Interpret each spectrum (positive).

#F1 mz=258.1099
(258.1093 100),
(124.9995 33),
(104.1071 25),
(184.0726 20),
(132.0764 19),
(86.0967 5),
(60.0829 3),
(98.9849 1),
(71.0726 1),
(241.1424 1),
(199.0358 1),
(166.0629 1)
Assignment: C8H20NO6P, seen as [M+H]+. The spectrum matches Glycero-3-phosphocholine, C[N+](C)(C)CCOP(=O)([O-])OCC(O)CO (MSI level 2). Compound class: Lipids and lipid-like molecules > Glycerophospholipids. Retention time: 21 s.
Annotated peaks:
- 258.1093 precursor
- 199.0358 C5H12O6P+
- 184.0726 C5H15NO4P+ phosphocholine head group
- 166.0629 C5H13NO3P+ (piece *P(=O)([O-])OCC[N+](C)(C)C)
- 124.9995 C2H6O4P+
- 104.1071 C5H14NO+ choline
- 98.9849 H4O4P+
- 86.0967 C5H12N+

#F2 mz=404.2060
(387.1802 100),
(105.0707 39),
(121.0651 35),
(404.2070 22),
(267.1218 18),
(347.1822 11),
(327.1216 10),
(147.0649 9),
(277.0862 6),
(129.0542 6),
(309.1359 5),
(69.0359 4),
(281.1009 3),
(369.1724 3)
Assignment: C22H30NO6+; most likely C22H26O6 as [M+NH4]+. No structure assigned. Retention time: 29 s.
Candidates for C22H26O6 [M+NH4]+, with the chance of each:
- Cc1ccc(C2OC3COC(c4ccc(C)cc4)OC3C(C(O)CO)O2)cc1: 0.47
- Cc1cccc(C2OC3COC(c4cccc(C)c4)OC3C(C(O)CO)O2)c1: 0.06
- Cc1ccccc1C1OC2COC(c3ccccc3C)OC2C(C(O)CO)O1: 0.05
- Cc1ccc(C2OCC(C3OC(c4ccc(C)cc4)OC3C(O)CO)O2)cc1: 0.04
- something else: 0.38
Annotated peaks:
- 404.2070 precursor
- 387.1802 C22H27O6+
- 327.1216 C19H19O5+
- 267.1218 C14H19O5+
- 147.0649 C6H11O4+
- 129.0542 C6H9O3+
- 121.0651 C8H9O+
- 105.0707 C8H9+

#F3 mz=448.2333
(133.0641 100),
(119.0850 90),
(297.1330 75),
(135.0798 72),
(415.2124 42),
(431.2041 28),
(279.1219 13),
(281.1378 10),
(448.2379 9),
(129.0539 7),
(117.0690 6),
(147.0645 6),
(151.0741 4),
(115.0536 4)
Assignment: C24H34NO7+; most likely C24H30O7 as [M+NH4]+. No structure assigned. Retention time: 34 s.
Annotated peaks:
- 431.2041 C24H31O7+
- 297.1330 C15H21O6+
- 281.1378 C15H21O5+
- 279.1219 C15H19O5+
- 147.0645 C6H11O4+
- 135.0798 C9H11O+
- 133.0641 C9H9O+
- 129.0539 C6H9O3+
- 119.0850 C9H11+
- 117.0690 C9H9+

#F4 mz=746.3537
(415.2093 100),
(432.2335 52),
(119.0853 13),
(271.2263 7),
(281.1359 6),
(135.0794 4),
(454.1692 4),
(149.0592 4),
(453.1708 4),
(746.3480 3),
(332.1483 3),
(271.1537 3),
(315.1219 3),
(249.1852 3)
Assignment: Not annotated. Retention time: 42 s.

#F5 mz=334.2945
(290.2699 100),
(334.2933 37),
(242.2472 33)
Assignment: Composition C18H40NO4+; not identified further. Class: Organonitrogen compounds. Retention time: 46 s.
Candidates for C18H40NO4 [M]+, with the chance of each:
- CCCCCCCCCCCC[N+](CCO)(CCO)CC(O)O (in silico): 0.10
- something else: 0.90
Annotated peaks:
- 334.2933 precursor
- 290.2699 C16H36NO3+
- 242.2472 C15H32NO+

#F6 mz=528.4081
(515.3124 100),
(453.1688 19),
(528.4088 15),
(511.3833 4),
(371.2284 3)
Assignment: Unassigned. Retention time: 60 s.

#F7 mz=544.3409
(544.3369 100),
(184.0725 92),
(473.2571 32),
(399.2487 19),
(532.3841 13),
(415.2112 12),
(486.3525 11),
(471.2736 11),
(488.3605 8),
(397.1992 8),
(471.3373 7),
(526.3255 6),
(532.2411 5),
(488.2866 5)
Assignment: C28H51NO7P+; most likely C28H50NO7P as [M+H]+. No structure assigned. Class: Glycerophospholipids. Retention time: 73 s.
Annotated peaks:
- 544.3369 precursor
- 526.3255 C28H49NO6P+
- 471.2736 C24H42NO6P+•
- 415.2112 C20H34NO6P+•
- 399.2487 C18H40O7P+
- 184.0725 C5H15NO4P+

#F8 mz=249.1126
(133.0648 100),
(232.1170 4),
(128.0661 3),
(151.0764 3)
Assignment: Composition C14H17O4+; not identified further. Retention time: 74 s.
Annotated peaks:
- 133.0648 C9H9O+

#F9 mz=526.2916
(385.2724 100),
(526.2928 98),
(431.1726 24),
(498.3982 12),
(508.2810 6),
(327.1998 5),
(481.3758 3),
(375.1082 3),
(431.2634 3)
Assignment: Level 3: LPE 22:6 | C27H44NO7P | [M+H]+. Retention time: 78 s.
Annotated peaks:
- 526.2928 precursor
- 508.2810 C27H43NO6P+
- 385.2724 C25H37O3+

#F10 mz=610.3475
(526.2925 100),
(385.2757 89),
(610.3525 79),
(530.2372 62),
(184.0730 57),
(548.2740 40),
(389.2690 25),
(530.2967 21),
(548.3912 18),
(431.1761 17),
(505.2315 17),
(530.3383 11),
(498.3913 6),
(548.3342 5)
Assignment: PC 24:6, C32H52NO8P, [M+H]+; phosphatidylcholine by its class-specific fragments. Sum composition; the individual chains are not resolved. Retention time: 78 s.
Annotated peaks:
- 610.3525 precursor
- 548.2740 C29H43NO7P+
- 530.3383 C31H49NO4P+
- 530.2967 C27H47O8P+•
- 526.2925 C27H45NO7P+
- 389.2690 C24H37O4+
- 385.2757 C25H37O3+
- 184.0730 C5H15NO4P+

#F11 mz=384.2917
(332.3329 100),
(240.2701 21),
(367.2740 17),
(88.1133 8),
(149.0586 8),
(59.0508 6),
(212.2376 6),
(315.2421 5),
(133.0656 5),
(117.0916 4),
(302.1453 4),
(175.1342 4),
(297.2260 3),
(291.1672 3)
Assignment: No confident match or formula. Retention time: 79 s.

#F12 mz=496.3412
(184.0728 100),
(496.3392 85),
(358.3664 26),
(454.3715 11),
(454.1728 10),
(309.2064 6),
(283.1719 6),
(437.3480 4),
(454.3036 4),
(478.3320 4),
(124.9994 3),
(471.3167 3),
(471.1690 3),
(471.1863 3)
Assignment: Composition C24H51NO7P+; not identified further. Retention time: 83 s.
Annotated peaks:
- 496.3392 precursor
- 358.3664 C22H48NO2+
- 184.0728 C5H15NO4P+

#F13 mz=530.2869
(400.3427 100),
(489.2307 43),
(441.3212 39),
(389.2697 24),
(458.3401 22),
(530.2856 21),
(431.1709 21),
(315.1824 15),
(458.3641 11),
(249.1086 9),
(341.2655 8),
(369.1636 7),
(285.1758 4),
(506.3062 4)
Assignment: Unassigned. Retention time: 88 s.

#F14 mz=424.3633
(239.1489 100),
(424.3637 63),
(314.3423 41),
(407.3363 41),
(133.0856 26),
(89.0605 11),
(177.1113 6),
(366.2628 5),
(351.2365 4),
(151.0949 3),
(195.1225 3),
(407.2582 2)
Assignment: Composition C22H50NO6+; not identified further. Class: Organooxygen compounds. Retention time: 100 s.
Annotated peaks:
- 424.3637 precursor
- 407.3363 C22H47O6+
- 314.3423 C20H44NO+
- 239.1489 C10H23O6+

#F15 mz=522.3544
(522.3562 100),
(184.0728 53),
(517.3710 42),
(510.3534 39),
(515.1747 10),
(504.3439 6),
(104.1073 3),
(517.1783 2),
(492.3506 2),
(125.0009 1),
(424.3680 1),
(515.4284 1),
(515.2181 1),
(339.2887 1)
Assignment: LPC 18:1, C26H52NO7P, [M+H]+; lysophosphatidylcholine by its class-specific fragments. Retention time: 101 s.
Annotated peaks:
- 522.3562 precursor
- 504.3439 C26H51NO6P+
- 184.0728 C5H15NO4P+
- 104.1073 C5H14NO+

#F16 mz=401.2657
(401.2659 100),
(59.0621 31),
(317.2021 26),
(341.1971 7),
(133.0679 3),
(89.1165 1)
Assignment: Unknown. Retention time: 102 s.

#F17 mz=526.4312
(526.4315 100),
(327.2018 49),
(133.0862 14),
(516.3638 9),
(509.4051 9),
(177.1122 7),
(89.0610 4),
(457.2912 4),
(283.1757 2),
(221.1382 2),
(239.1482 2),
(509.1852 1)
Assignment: C27H60NO8+; most likely C27H56O8 as [M+NH4]+. No structure assigned. Class: Organooxygen compounds. Retention time: 113 s.
Annotated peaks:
- 526.4315 precursor
- 509.4051 C27H57O8+
- 327.2018 C14H31O8+
- 283.1757 C12H27O7+

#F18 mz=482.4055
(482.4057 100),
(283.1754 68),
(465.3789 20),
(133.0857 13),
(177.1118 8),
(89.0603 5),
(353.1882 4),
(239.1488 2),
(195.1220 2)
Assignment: C25H56NO7+; most likely C25H52O7 as [M+NH4]+. No structure assigned. Class: Organooxygen compounds. Retention time: 117 s.
Candidates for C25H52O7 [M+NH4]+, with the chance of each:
- CCCCCCCCCCCCCOCCOCCOCCOCCOCCOCCO: 0.22
- CCCCCCCCCCCC(C)OCCOCCOCCOCCOCCOCCO (in silico): 0.10
- something else: 0.68
Annotated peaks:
- 482.4057 precursor
- 465.3789 C25H53O7+
- 283.1754 C12H27O7+

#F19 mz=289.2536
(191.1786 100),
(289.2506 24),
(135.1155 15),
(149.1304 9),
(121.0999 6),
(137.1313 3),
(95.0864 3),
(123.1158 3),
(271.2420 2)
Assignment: Composition C20H33O+; not identified further. Retention time: 124 s.
Annotated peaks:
- 289.2506 precursor
- 191.1786 C14H23+

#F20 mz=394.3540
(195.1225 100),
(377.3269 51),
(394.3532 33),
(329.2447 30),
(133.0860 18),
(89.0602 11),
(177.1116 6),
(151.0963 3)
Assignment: C21H48NO5+; most likely C21H44O5 as [M+NH4]+. No structure assigned. Class: Organooxygen compounds. Retention time: 127 s.
Candidates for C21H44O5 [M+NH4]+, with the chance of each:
- 2-[2-[2-(2-tridecoxyethoxy)ethoxy]ethoxy]ethanol, CCCCCCCCCCCCCOCCOCCOCCOCCO: 0.26
- 2-[2-[2-[2-(11-methyldodecoxy)ethoxy]ethoxy]ethoxy]ethanol, CC(C)CCCCCCCCCCOCCOCCOCCOCCO: 0.03
- something else: 0.71
Annotated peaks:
- 394.3532 precursor
- 377.3269 C21H45O5+
- 195.1225 C8H19O5+

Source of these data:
Source: Mus musculus
Run details: genotype: Abca1/Abcg1 double knockout, rod specific; material: retinal tissue; time: 1 year old
Study: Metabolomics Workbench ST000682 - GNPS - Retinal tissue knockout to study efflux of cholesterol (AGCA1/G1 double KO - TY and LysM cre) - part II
